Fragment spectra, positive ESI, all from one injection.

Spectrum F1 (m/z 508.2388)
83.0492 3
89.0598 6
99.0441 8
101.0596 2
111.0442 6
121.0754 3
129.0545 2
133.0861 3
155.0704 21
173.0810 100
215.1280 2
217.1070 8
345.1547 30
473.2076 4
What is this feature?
Likely formula C22H34O12 ([M+NH4]+, ion C22H38NO12+). Estimated probability 0.87. RT = 440 s.
Ranked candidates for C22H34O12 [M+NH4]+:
  O=C(O)CCCCC(=O)OCCOC(=O)CCCCC(=O)OCCOC(=O)CCCCC(=O)O (in silico), p=0.19
  bis[2-[2-(4-oxobutanoyloxy)ethoxy]ethyl] hexanedioate, O=CCCC(=O)OCCOCCOC(=O)CCCCC(=O)OCCOCCOC(=O)CCC=O, p=0.03
  not listed, p=0.78

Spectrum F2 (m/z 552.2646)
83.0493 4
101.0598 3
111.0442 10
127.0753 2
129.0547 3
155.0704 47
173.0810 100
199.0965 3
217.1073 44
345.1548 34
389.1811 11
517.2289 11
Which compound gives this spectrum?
Likely formula C24H38O13 ([M+NH4]+, ion C24H42NO13+). Estimated probability 0.98. RT = 444 s.
Ranked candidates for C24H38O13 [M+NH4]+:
  O=C(O)CCCCC(=O)OCCOC(=O)CCCCC(=O)OCCOC(=O)CCCCC(=O)OCCO (in silico), p=0.08
  O=C(O)CCCCC(=O)OCCOCCOC(=O)CCCCC(=O)OCCOC(=O)CCCCC(=O)O (in silico), p=0.03
  not listed, p=0.89

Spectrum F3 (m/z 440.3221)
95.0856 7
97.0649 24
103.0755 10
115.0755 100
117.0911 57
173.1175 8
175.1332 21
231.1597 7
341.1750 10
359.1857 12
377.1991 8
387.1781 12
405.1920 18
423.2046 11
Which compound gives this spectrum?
Likely formula C21H42O8 ([M+NH4]+, ion C21H46NO8+). Estimated probability 0.95. RT = 444 s

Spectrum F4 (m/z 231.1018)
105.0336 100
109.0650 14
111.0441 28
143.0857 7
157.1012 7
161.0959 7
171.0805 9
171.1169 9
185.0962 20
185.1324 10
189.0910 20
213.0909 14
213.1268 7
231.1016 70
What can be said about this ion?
Composition C14H15O3+; not identified further. Estimated probability 1.00. RT = 444 s

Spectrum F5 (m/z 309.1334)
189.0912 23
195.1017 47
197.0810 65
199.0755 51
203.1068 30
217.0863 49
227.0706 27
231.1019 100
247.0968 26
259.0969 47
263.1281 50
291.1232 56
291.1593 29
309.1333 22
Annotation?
Likely formula C16H20O6 ([M+H]+, ion C16H21O6+). Estimated probability 0.81. RT = 447 s.
Ranked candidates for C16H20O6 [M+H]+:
  COC1=C(OC)C(=O)C(CC=C(C)CCC(=O)O)=C(C)C1=O, p=0.10
  COC1=C(OC)C(=O)C(CCC2(C)CCC(=O)O2)=C(C)C1=O, p=0.07
  COCC12C(=O)C(OC)=CC(=O)C1CC=C(C)C2CC(=O)O, p=0.05
  not listed, p=0.78

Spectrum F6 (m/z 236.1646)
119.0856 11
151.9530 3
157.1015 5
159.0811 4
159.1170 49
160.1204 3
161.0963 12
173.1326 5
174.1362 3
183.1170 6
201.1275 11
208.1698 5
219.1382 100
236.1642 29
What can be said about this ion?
Likely formula C14H18O2 ([M+NH4]+, ion C14H22NO2+). Estimated probability 0.90. RT = 449 s

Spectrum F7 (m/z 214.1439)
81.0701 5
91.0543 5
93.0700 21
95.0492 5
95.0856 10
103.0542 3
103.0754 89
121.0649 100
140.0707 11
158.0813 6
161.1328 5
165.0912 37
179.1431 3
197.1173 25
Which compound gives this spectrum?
Composition C11H20NO3+; not identified further. Estimated probability 1.00. RT = 452 s

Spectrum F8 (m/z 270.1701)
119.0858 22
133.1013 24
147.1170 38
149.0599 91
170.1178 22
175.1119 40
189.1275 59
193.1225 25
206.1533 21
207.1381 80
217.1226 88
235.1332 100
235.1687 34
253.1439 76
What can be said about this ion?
Composition C14H24NO4+; not identified further. Estimated probability 1.00. RT = 454 s

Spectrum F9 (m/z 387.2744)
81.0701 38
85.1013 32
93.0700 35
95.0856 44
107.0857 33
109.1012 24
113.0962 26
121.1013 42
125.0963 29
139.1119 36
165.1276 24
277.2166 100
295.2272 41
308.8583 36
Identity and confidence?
Composition C21H39O6+; not identified further. Estimated probability 0.97. RT = 458 s

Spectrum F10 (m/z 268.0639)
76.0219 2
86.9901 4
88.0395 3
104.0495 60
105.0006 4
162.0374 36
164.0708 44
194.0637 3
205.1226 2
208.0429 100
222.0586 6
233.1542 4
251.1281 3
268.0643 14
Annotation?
Likely formula C12H13NO4S ([M+H]+, ion C12H14NO4S+). Estimated probability 0.98. RT = 462 s.
Ranked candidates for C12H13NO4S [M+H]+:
  COC(=O)C1(c2ccccc2)NC(C(=O)O)CS1 (in silico), p=0.19
  not listed, p=0.81

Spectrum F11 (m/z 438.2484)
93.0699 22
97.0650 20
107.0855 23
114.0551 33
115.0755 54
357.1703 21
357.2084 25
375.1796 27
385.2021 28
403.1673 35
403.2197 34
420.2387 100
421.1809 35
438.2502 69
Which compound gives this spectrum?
Composition C23H36NO7+; not identified further. Estimated probability 0.96. RT = 463 s

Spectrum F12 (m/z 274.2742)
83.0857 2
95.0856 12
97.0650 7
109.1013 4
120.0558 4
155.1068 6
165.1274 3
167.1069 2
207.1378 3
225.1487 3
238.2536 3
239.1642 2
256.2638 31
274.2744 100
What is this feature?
Likely formula C16H35NO2 ([M+H]+, ion C16H36NO2+). Estimated probability 0.80. RT = 465 s

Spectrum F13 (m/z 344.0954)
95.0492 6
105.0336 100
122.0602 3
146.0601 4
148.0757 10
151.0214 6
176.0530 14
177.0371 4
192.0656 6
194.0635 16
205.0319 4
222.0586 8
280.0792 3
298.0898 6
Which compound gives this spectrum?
Likely formula C18H17NO4S ([M+H]+, ion C18H18NO4S+). Estimated probability 0.94. RT = 472 s.
Ranked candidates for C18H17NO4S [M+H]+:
  O=C(CSCC(NC(=O)c1ccccc1)C(=O)O)c1ccccc1 (in silico), p=0.21
  not listed, p=0.79

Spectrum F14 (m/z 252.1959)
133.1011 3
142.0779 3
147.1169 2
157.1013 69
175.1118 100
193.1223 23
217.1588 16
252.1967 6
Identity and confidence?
Composition C15H26NO2+; not identified further. Estimated probability 1.00. RT = 473 s

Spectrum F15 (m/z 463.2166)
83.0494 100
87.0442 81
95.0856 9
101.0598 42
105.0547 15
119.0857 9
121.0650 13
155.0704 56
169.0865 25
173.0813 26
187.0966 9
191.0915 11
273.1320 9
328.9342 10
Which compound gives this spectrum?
Likely formula C21H34O11 ([M+H]+, ion C21H35O11+). Estimated probability 0.93. RT = 477 s

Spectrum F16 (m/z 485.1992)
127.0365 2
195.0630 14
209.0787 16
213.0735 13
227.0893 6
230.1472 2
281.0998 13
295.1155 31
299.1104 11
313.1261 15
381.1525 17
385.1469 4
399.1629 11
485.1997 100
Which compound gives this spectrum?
Likely formula C21H34O11 ([M+Na]+, ion C21H34NaO11+). Estimated probability 1.00. RT = 478 s.
Ranked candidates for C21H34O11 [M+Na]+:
  COC(=O)CC(C)OC(=O)CC(C)OC(=O)CC(C)OC(=O)CC(C)OC(=O)CC(C)O (in silico), p=0.20
  not listed, p=0.80

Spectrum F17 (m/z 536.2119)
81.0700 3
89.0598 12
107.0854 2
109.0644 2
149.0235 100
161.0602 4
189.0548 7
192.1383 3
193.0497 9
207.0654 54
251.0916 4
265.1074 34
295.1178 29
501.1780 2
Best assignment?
Likely formula C26H30O11 ([M+NH4]+, ion C26H34NO11+). Estimated probability 0.98. RT = 480 s

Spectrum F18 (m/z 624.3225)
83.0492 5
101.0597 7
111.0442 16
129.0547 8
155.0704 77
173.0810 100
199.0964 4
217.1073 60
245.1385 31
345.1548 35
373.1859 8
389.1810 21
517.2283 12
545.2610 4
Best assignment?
Likely formula C28H46O14 ([M+NH4]+, ion C28H50NO14+). Estimated probability 0.91. RT = 481 s

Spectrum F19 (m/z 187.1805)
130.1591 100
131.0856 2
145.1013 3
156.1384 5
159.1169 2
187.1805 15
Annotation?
Likely formula C10H22N2O ([M+H]+, ion C10H23N2O+). Estimated probability 0.99. RT = 487 s.
Ranked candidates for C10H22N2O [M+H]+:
  1,1-dibutyl-3-methylurea, CCCCN(CCCC)C(=O)NC, p=0.31
  not listed, p=0.69

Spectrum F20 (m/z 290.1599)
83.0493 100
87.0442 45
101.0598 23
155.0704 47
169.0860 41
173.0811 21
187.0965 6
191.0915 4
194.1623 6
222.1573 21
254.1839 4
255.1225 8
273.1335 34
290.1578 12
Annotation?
Composition C13H24NO6+; not identified further. Estimated probability 0.99. RT = 488 s

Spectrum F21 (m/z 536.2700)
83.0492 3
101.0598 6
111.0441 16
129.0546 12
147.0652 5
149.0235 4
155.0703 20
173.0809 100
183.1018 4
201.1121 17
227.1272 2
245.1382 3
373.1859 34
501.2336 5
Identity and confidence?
Likely formula C24H38O12 ([M+NH4]+, ion C24H42NO12+). Estimated probability 1.00. RT = 488 s

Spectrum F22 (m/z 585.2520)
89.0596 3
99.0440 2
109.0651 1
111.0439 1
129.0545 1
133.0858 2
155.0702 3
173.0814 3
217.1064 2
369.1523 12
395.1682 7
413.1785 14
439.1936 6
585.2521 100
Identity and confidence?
Likely formula C26H42O13 ([M+Na]+, ion C26H42NaO13+). Estimated probability 0.94. RT = 491 s

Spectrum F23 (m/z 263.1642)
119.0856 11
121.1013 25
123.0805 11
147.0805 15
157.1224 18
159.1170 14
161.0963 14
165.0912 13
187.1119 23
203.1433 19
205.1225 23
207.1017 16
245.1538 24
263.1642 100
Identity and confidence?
Level 3: related to the [M+H]+ ion of parthenolide, C=C1C(=O)OC2C1CCC(C)=CCCC1(C)OC21, with +CH2 (+14.0157 Da). That gives C16H22O3 ([M+H]+). The link is tentative. RT = 492 s

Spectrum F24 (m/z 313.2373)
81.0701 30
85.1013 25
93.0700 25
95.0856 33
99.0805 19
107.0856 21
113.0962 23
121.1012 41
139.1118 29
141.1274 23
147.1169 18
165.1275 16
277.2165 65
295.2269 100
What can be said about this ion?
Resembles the [M+H]+ spectrum of FA 18:2;O (m/z 297.2424); the precursor differs by +O. Likely C18H32O4, observed as [M+H]+. The link is tentative. RT = 493 s

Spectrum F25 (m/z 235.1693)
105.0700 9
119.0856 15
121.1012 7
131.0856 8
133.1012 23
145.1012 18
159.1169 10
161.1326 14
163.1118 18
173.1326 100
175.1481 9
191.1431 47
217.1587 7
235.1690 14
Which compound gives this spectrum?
Composition C15H23O2+; not identified further. Estimated probability 1.00. RT = 494 s

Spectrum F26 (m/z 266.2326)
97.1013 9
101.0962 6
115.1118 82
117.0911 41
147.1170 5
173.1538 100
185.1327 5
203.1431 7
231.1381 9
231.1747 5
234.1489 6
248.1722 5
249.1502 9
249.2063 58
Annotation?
Likely formula C13H28O4 ([M+NH4]+, ion C13H32NO4+). Estimated probability 0.98. RT = 496 s

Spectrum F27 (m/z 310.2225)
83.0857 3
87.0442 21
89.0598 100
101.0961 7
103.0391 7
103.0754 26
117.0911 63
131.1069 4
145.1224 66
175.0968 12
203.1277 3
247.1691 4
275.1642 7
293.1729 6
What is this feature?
Likely formula C14H28O6 ([M+NH4]+, ion C14H32NO6+). Estimated probability 0.94. RT = 497 s.
Ranked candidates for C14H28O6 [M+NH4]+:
  CCCCOCCOCCOCC(=O)OCCOCC (in silico), p=0.08
  ethyl 2-[2-[2-(2-butoxyethoxy)ethoxy]ethoxy]acetate, CCCCOCCOCCOCCOCC(=O)OCC, p=0.05
  not listed, p=0.87

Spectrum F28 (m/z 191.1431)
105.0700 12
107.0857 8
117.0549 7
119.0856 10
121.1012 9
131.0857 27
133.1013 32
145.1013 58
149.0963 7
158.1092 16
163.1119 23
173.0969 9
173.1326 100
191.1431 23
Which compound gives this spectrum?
Composition C13H19O+; not identified further. Estimated probability 1.00. RT = 499 s

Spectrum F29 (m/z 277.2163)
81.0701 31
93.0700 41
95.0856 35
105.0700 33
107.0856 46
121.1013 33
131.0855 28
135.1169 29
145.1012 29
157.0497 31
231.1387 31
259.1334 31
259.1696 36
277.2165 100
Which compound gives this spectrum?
Composition C18H29O2+; not identified further. Estimated probability 1.00. RT = 502 s

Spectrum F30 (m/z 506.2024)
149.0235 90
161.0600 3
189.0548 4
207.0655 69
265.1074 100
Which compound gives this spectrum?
Likely formula C25H28O10 ([M+NH4]+, ion C25H32NO10+). Estimated probability 0.96. RT = 504 s.
Ranked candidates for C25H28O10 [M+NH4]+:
  CC(O)COC(=O)c1ccc(C(=O)OCC(C)OC(=O)c2ccc(C(=O)OCC(C)O)cc2)cc1, p=0.06
  CC(O)COC(=O)c1ccccc1C(=O)OCC(C)OC(=O)c1ccccc1C(=O)OCC(C)O (in silico), p=0.04
  not listed, p=0.90

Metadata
Source given for the study: environmental samples
Mass spectrometer: Q Exactive
Study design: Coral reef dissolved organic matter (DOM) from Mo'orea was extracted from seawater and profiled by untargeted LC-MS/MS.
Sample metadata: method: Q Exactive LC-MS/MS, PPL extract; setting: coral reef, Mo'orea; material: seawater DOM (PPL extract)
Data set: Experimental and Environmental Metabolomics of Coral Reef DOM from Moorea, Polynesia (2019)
